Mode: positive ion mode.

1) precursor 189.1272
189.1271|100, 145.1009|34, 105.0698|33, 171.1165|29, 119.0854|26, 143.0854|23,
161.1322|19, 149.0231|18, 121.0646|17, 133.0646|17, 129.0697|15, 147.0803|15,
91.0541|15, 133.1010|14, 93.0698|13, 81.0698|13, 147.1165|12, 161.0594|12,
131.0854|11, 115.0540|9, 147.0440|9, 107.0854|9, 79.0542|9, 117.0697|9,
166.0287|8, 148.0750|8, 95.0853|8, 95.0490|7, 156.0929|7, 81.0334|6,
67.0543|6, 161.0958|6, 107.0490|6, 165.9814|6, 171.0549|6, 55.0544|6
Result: Ion formula C13H17O+; adduct and structure open. RT 3.8 min.
Peak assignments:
  55.0544: C4H7+
  67.0543: C5H7+
  79.0542: C6H7+
  81.0334: C5H5O+
  81.0698: C6H9+
  91.0541: C7H7+ (loss of C6H10O)
  93.0698: C7H9+ (loss of C6H8O)
  95.0490: C6H7O+ (loss of C7H10)
  95.0853: C7H11+ (loss of C6H6O)
  105.0698: C8H9+ (loss of C5H8O)
  107.0490: C7H7O+ (loss of C6H10)
  107.0854: C8H11+ (loss of C5H6O)
  115.0540: C9H7+ (loss of C4H10O)
  117.0697: C9H9+ (loss of C4H8O)
  119.0854: C9H11+ (loss of C4H6O)
  121.0646: C8H9O+ (loss of C5H8)
  129.0697: C10H9+ (loss of C3H8O)
  131.0854: C10H11+ (loss of C3H6O)
  133.0646: C9H9O+ (loss of C4H8)
  133.1010: C10H13+ (loss of C3H4O)
  143.0854: C11H11+ (loss of C2H6O)
  145.1009: C11H13+ (loss of C2H4O)
  147.0803: C10H11O+ (loss of C3H6)
  147.1165: C11H15+ (loss of C2H2O)
  156.0929: C12H12+•
  161.0958: C11H13O+ (loss of C2H4)
  161.1322: C12H17+ (loss of CO)
  171.1165: C13H15+ (loss of H2O)
  189.1271: precursor

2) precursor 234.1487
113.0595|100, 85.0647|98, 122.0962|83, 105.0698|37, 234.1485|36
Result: Ion formula C14H20NO2+; adduct and structure open. RT 3.8 min.
Peak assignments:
  85.0647: C5H9O+
  105.0698: C8H9+
  113.0595: C6H9O2+
  122.0962: C8H12N+
  234.1485: precursor

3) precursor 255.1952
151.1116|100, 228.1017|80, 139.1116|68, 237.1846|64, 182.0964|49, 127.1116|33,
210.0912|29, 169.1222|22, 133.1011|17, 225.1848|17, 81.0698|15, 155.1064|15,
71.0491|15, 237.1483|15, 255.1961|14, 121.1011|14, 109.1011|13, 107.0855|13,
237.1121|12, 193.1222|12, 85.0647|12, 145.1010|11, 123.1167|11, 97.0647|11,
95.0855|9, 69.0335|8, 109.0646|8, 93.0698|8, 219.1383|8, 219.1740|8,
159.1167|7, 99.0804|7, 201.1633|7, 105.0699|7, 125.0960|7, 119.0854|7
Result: Ion formula C15H27O3+; adduct and structure open. RT 3.9 min.
Peak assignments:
  69.0335: C4H5O+
  71.0491: C4H7O+
  81.0698: C6H9+
  85.0647: C5H9O+
  93.0698: C7H9+
  95.0855: C7H11+
  97.0647: C6H9O+
  99.0804: C6H11O+
  105.0699: C8H9+
  107.0855: C8H11+
  109.0646: C7H9O+
  109.1011: C8H13+
  119.0854: C9H11+
  121.1011: C9H13+
  123.1167: C9H15+
  125.0960: C8H13O+
  127.1116: C8H15O+
  133.1011: C10H13+
  139.1116: C9H15O+
  151.1116: C10H15O+
  155.1064: C9H15O2+
  159.1167: C12H15+ (loss of C3H12O3)
  169.1222: C10H17O2+ (loss of C5H10O)
  193.1222: C12H17O2+ (loss of C3H10O)
  201.1633: C15H21+ (loss of 3 H2O)
  219.1740: C15H23O+ (loss of 2 H2O)
  225.1848: C14H25O2+ (loss of CH2O)
  237.1846: C15H25O2+ (loss of H2O)
  255.1961: precursor

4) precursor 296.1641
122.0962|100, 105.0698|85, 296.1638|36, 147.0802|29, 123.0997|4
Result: C19H22NO2+; most likely C19H21NO2 as [M+H]+. No structure assigned. RT 3.9 min.
Peak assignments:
  105.0698: C8H9+
  122.0962: C8H12N+
  147.0802: C10H11O+
  296.1638: precursor
Candidates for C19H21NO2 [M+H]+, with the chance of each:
  2-(3,4-dihydro-2H-chromen-6-yl)-N-(2-phenylethyl)acetamide, O=C(Cc1ccc2c(c1)CCCO2)NCCc1ccccc1 0.21
  other 0.79

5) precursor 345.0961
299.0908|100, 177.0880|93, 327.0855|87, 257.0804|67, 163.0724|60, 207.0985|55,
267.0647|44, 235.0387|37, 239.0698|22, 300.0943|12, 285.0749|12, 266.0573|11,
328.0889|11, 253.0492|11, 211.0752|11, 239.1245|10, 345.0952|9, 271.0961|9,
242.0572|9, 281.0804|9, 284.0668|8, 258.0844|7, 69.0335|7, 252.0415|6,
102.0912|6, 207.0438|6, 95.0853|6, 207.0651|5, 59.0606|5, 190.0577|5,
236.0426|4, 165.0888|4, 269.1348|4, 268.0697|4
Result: C18H17O7+; most likely C18H16O7 as [M+H]+. No structure assigned. RT 4.0 min.
Peak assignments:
  69.0335: C4H5O+
  95.0853: C7H11+
  207.0651: C11H11O4+
  211.0752: C14H11O2+
  239.0698: C15H11O3+
  253.0492: C15H9O4+ (loss of C3H8O3)
  257.0804: C15H13O4+ (loss of C3H4O3)
  266.0573: C16H10O4+•
  267.0647: C16H11O4+ (loss of C2H6O3)
  271.0961: C16H15O4+ (loss of C2H2O3)
  281.0804: C17H13O4+ (loss of CH2O2 + H2O)
  285.0749: C16H13O5+ (loss of C2H4O2)
  299.0908: C17H15O5+ (loss of CH2O2)
  327.0855: C18H15O6+ (loss of H2O)
  345.0952: precursor
Candidates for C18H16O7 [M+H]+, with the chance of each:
  COc1cc(C=O)cc(-c2cc(C=CC(=O)O)cc(OC)c2O)c1O 0.23
  COC(=O)C(=Cc1ccc(O)c(O)c1)c1c(C=O)ccc(OC)c1O 0.03
  other 0.74

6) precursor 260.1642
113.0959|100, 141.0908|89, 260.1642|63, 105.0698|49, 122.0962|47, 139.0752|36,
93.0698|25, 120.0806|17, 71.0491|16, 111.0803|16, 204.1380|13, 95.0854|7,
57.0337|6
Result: Ion formula C16H22NO2+; adduct and structure open. RT 4.0 min.
Peak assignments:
  57.0337: C3H5O+
  71.0491: C4H7O+
  93.0698: C7H9+
  95.0854: C7H11+
  105.0698: C8H9+
  111.0803: C7H11O+
  113.0959: C7H13O+
  120.0806: C8H10N+
  122.0962: C8H12N+
  139.0752: C8H11O2+
  141.0908: C8H13O2+
  204.1380: C13H18NO+ (loss of C3H4O)
  260.1642: precursor

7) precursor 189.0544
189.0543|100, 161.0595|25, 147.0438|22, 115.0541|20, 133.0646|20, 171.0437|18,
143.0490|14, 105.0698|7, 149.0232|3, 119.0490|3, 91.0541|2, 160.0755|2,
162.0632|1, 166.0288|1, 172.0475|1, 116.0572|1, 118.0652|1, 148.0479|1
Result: Ion formula C11H9O3+; adduct and structure open. RT 4.0 min.
Peak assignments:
  91.0541: C7H7+ (loss of C4H2O3)
  105.0698: C8H9+ (loss of C3O3)
  115.0541: C9H7+ (loss of C2H2O3)
  119.0490: C8H7O+ (loss of C3H2O2)
  133.0646: C9H9O+ (loss of C2O2)
  143.0490: C10H7O+ (loss of CH2O2)
  147.0438: C9H7O2+ (loss of C2H2O)
  149.0232: C8H5O3+ (loss of C3H4)
  161.0595: C10H9O2+ (loss of CO)
  171.0437: C11H7O2+ (loss of H2O)
  189.0543: precursor

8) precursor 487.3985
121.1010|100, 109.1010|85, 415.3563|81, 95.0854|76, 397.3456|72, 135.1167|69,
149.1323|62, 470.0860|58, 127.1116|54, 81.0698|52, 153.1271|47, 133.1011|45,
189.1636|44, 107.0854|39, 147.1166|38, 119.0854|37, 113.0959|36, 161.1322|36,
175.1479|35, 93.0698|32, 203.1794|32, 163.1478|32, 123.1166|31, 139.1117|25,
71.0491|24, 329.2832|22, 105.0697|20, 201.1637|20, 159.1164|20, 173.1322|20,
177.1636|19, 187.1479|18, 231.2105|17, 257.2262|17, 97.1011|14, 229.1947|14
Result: C28H55O6+; most likely C28H54O6 as [M+H]+. No structure assigned. RT 4.0 min.
Peak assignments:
  71.0491: C4H7O+
  81.0698: C6H9+
  93.0698: C7H9+
  95.0854: C7H11+
  97.1011: C7H13+
  105.0697: C8H9+
  107.0854: C8H11+
  109.1010: C8H13+
  113.0959: C7H13O+
  119.0854: C9H11+
  121.1010: C9H13+
  123.1166: C9H15+
  127.1116: C8H15O+
  133.1011: C10H13+
  135.1167: C10H15+
  139.1117: C9H15O+
  147.1166: C11H15+
  149.1323: C11H17+
  153.1271: C10H17O+
  159.1164: C12H15+
  161.1322: C12H17+
  163.1478: C12H19+
  173.1322: C13H17+
  175.1479: C13H19+
  177.1636: C13H21+
  187.1479: C14H19+
  189.1636: C14H21+
  201.1637: C15H21+
  203.1794: C15H23+
  229.1947: C17H25+
  231.2105: C17H27+
  257.2262: C19H29+
  397.3456: C28H45O+ (loss of H10O5)
  415.3563: C28H47O2+ (loss of H8O4)

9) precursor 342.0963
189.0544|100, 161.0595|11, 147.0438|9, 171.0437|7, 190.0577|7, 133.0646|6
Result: Ion formula C18H16NO6+; adduct and structure open. RT 4.0 min.
Peak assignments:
  133.0646: C9H9O+
  147.0438: C9H7O2+
  161.0595: C10H9O2+
  171.0437: C11H7O2+
  189.0544: C11H9O3+

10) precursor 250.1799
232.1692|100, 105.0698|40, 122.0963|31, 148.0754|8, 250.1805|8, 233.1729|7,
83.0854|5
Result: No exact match. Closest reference: 3-hydroxydecanoyl phenethylamine, CCCCCCCC(O)CC(=O)NCCc1ccccc1 ([M+H]+ 292.2271), shifted by -42.0470 (-C3H6). That gives C15H23NO2 ([M+H]+). Suggests C3H6 fewer (shorter chain). The scaffold is a hypothesis. RT 4.0 min.
Peak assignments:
  83.0854: C6H11+
  105.0698: C8H9+
  122.0963: C8H12N+
  148.0754: C9H10NO+
  232.1692: C15H22NO+ (loss of H2O)
  250.1805: precursor

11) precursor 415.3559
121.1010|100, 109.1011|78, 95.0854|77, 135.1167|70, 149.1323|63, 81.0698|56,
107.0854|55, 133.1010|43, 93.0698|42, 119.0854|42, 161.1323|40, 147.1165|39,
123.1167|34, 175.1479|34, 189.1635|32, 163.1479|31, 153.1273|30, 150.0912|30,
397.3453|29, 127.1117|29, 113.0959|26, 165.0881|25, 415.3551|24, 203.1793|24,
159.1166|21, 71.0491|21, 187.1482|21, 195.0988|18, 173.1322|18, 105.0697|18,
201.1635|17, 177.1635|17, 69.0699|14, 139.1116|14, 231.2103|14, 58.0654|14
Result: Ion formula C28H47O2+; adduct and structure open. Possibly an in-source product of scan 8. RT 4.0 min.
Peak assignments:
  69.0699: C5H9+
  71.0491: C4H7O+
  81.0698: C6H9+
  93.0698: C7H9+
  95.0854: C7H11+
  105.0697: C8H9+
  107.0854: C8H11+
  109.1011: C8H13+
  113.0959: C7H13O+
  119.0854: C9H11+
  121.1010: C9H13+
  123.1167: C9H15+
  127.1117: C8H15O+
  133.1010: C10H13+
  135.1167: C10H15+
  139.1116: C9H15O+
  147.1165: C11H15+
  149.1323: C11H17+
  153.1273: C10H17O+
  159.1166: C12H15+
  161.1323: C12H17+
  163.1479: C12H19+
  173.1322: C13H17+
  175.1479: C13H19+
  177.1635: C13H21+
  187.1482: C14H19+
  189.1635: C14H21+
  201.1635: C15H21+
  203.1793: C15H23+
  231.2103: C17H27+
  397.3453: C28H45O+ (loss of H2O)
  415.3551: precursor

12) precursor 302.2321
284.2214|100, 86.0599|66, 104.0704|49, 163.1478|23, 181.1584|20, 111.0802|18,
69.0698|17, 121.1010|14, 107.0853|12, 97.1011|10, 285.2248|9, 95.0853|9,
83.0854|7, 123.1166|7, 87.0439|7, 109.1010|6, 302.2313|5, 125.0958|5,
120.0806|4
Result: Ion formula C16H32NO4+; adduct and structure open. RT 4.1 min.
Peak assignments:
  69.0698: C5H9+
  83.0854: C6H11+
  86.0599: C4H8NO+
  87.0439: C4H7O2+
  95.0853: C7H11+
  97.1011: C7H13+
  104.0704: C4H10NO2+
  107.0853: C8H11+
  109.1010: C8H13+
  111.0802: C7H11O+
  120.0806: C8H10N+
  121.1010: C9H13+
  123.1166: C9H15+
  125.0958: C8H13O+
  163.1478: C12H19+
  181.1584: C12H21O+
  284.2214: C16H30NO3+ (loss of H2O)
  302.2313: precursor

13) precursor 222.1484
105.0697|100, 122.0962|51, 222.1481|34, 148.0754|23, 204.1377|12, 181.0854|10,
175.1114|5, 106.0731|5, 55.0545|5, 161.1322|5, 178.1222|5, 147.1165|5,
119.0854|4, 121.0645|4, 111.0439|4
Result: Ion formula C13H20NO2+; adduct and structure open. RT 4.2 min.
Peak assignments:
  55.0545: C4H7+
  105.0697: C8H9+
  111.0439: C6H7O2+
  119.0854: C9H11+
  121.0645: C8H9O+
  122.0962: C8H12N+
  147.1165: C11H15+ (loss of C2H5NO2)
  148.0754: C9H10NO+ (loss of C4H10O)
  161.1322: C12H17+ (loss of CH3NO2)
  175.1114: C12H15O+ (loss of CH5NO)
  178.1222: C11H16NO+ (loss of C2H4O)
  204.1377: C13H18NO+ (loss of H2O)
  222.1481: precursor

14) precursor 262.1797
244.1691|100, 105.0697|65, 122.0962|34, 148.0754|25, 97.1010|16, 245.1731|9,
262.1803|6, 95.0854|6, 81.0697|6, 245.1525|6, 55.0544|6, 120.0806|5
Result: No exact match. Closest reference: 3-hydroxynonanoyl phenethylamine, CCCCCCC(O)CC(=O)NCCc1ccccc1 ([M+H]+ 278.2115), shifted by -16.0313 (-CH4). Formula C16H23NO2, [M+H]+. Treat the relationship as a lead only. RT 4.2 min.
Peak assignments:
  55.0544: C4H7+
  81.0697: C6H9+
  95.0854: C7H11+
  97.1010: C7H13+
  105.0697: C8H9+
  120.0806: C8H10N+
  122.0962: C8H12N+
  148.0754: C9H10NO+
  244.1691: C16H22NO+ (loss of H2O)
  262.1803: precursor

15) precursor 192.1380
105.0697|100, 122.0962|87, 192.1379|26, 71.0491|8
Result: C12H18NO+; most likely C12H17NO as [M+H]+. No structure assigned. RT 4.2 min.
Peak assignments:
  71.0491: C4H7O+
  105.0697: C8H9+ (loss of C4H9NO)
  122.0962: C8H12N+ (loss of C4H6O)
  192.1379: precursor
Candidates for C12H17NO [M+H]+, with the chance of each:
  N-Phenethylisobutyramide, CC(C)C(=O)NCCc1ccccc1 0.30
  C4 0 N-Acyl 2-phenylethylamine, CCCC(=O)NCCc1ccccc1 0.17
  other 0.53

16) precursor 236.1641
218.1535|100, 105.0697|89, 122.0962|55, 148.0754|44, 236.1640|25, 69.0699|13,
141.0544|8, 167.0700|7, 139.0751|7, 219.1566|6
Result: C14H22NO2+; most likely C14H21NO2 as [M+H]+. No structure assigned. RT 4.2 min.
Peak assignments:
  69.0699: C5H9+
  105.0697: C8H9+
  122.0962: C8H12N+
  139.0751: C8H11O2+ (loss of C6H11N)
  148.0754: C9H10NO+ (loss of C5H12O)
  218.1535: C14H20NO+ (loss of H2O)
  236.1640: precursor
Candidates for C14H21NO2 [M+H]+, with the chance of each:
  CCCC(O)CC(=O)NCCc1ccccc1 (in silico) 0.14
  CC(C)C(O)CC(=O)NCCc1ccccc1 (in silico) 0.04
  CC(C)CC(O)C(=O)NCCc1ccccc1 (in silico) 0.03
  other 0.79

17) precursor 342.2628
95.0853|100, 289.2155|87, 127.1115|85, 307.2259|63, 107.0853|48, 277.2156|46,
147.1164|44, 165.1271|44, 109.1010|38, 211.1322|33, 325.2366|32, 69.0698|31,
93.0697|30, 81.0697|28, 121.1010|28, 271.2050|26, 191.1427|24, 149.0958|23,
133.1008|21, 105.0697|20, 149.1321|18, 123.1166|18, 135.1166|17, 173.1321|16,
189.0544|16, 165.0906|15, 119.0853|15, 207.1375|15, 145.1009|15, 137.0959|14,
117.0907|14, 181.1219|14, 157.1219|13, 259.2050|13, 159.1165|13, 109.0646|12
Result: C19H36NO4+; most likely C19H32O4 as [M+NH4]+. No structure assigned. RT 4.3 min.
Peak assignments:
  69.0698: C5H9+
  81.0697: C6H9+
  93.0697: C7H9+
  95.0853: C7H11+
  105.0697: C8H9+
  107.0853: C8H11+
  109.0646: C7H9O+
  109.1010: C8H13+
  117.0907: C6H13O2+
  119.0853: C9H11+
  121.1010: C9H13+
  123.1166: C9H15+
  127.1115: C8H15O+
  133.1008: C10H13+
  135.1166: C10H15+
  137.0959: C9H13O+
  145.1009: C11H13+
  147.1164: C11H15+
  149.0958: C10H13O+
  149.1321: C11H17+
  157.1219: C9H17O2+
  159.1165: C12H15+
  165.0906: C10H13O2+
  165.1271: C11H17O+
  173.1321: C13H17+
  181.1219: C11H17O2+
  211.1322: C12H19O3+
  259.2050: C18H27O+ (loss of CH9NO3)
  271.2050: C19H27O+ (loss of H9NO3)
  277.2156: C18H29O2+ (loss of CH7NO2)
  289.2155: C19H29O2+ (loss of 2 H2O + NH3)
  307.2259: C19H31O3+ (loss of H2O + NH3)
  325.2366: C19H33O4+ (loss of NH3)

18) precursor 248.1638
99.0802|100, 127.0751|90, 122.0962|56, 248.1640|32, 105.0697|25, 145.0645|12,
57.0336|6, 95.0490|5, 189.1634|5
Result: C15H22NO2+; most likely C15H21NO2 as [M+H]+. No structure assigned. RT 4.3 min.
Peak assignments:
  57.0336: C3H5O+
  95.0490: C6H7O+
  99.0802: C6H11O+
  105.0697: C8H9+
  122.0962: C8H12N+
  127.0751: C7H11O2+
  145.0645: C10H9O+
  189.1634: C14H21+ (loss of CHNO2)
  248.1640: precursor

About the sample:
Sample origin: Alternaria
Acquired on: Q Exactive
Preparation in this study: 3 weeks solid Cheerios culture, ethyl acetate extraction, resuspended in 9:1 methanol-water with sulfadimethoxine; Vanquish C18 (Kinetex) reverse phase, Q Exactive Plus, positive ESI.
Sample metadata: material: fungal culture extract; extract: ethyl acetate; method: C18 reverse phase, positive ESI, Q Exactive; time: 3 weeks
Project: Chemical and Genetic Fungal Diversity
Keywords: LCMS, ALTERNARIA
Accession: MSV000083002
